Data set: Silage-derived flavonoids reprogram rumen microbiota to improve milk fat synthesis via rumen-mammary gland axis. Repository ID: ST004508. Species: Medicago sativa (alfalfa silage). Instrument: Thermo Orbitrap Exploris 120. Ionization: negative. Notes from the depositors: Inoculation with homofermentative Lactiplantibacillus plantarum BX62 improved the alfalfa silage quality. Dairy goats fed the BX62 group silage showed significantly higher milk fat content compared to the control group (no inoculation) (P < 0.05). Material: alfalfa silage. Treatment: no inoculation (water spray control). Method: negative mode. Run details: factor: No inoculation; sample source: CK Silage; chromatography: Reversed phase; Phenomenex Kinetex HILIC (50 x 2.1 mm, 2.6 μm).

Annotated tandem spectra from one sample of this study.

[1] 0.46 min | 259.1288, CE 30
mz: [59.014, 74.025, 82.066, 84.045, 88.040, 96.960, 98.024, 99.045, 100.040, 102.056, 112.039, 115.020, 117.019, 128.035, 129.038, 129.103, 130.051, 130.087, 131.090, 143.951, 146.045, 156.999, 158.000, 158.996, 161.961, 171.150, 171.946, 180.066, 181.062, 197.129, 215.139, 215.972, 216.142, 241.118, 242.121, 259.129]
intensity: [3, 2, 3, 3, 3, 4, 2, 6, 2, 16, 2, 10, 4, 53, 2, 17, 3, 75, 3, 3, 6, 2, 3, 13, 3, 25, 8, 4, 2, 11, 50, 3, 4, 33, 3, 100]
annotation: [null, null, "C5H8N-", "C4H6NO-", "C3H6NO2-", null, null, "C5H7O2-", null, "C4H8NO2-", null, null, "C4H5O4-", "C5H6NO3-", null, "C6H13N2O-", "C5H8NO3-", "C6H12NO2-", null, null, "C5H8NO4-", null, null, null, null, "C9H19N2O-", null, "C9H10NO3-", null, "C10H17N2O2-", "C10H19N2O3-", null, null, "C11H17N2O4-", null, "C11H19N2O5- precursor"]
Call: Ion formula C11H19N2O5-; adduct and structure open. Likely class: Carboxylic acids and derivatives.

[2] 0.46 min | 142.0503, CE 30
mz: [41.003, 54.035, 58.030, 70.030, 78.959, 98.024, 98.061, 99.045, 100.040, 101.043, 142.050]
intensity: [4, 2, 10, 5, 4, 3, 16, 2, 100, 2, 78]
annotation: ["C2HO-", null, "C2H4NO-", "C3H4NO-", null, null, "C5H8NO-", null, "C4H6NO2-", null, "C6H8NO3- precursor"]
Call: Ion formula C6H8NO3-; adduct and structure open.

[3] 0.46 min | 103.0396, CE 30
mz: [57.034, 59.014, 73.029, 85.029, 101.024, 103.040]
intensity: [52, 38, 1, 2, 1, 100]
annotation: ["C3H5O-", "C2H3O2-", null, null, null, "C4H7O3- precursor"]
Call: Ion formula C4H7O3-; adduct and structure open.

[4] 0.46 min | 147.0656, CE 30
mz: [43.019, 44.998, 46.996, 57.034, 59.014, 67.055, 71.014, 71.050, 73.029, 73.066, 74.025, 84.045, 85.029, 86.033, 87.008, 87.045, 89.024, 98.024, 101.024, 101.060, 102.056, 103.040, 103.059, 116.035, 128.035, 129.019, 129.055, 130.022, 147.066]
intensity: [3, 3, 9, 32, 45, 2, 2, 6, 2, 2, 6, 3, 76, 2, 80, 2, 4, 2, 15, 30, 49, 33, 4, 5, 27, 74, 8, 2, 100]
annotation: [null, "CHO2-", null, "C3H5O-", "C2H3O2-", null, null, "C4H7O-", null, null, null, null, "C4H5O2-", null, "C3H3O3-", null, "C3H5O3-", null, "C4H5O3-", "C5H9O2-", null, "C4H7O3-", null, null, null, null, "C6H9O3-", null, "C6H11O4- precursor"]
Call: Ion formula C6H11O4-; adduct and structure open.

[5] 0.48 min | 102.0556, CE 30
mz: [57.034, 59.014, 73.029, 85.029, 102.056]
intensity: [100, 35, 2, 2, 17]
annotation: ["C3H5O-", "C2H3O2-", null, null, "C4H8NO2- precursor"]
Call: Ion formula C4H8NO2-; adduct and structure open. Possibly formed in the source.
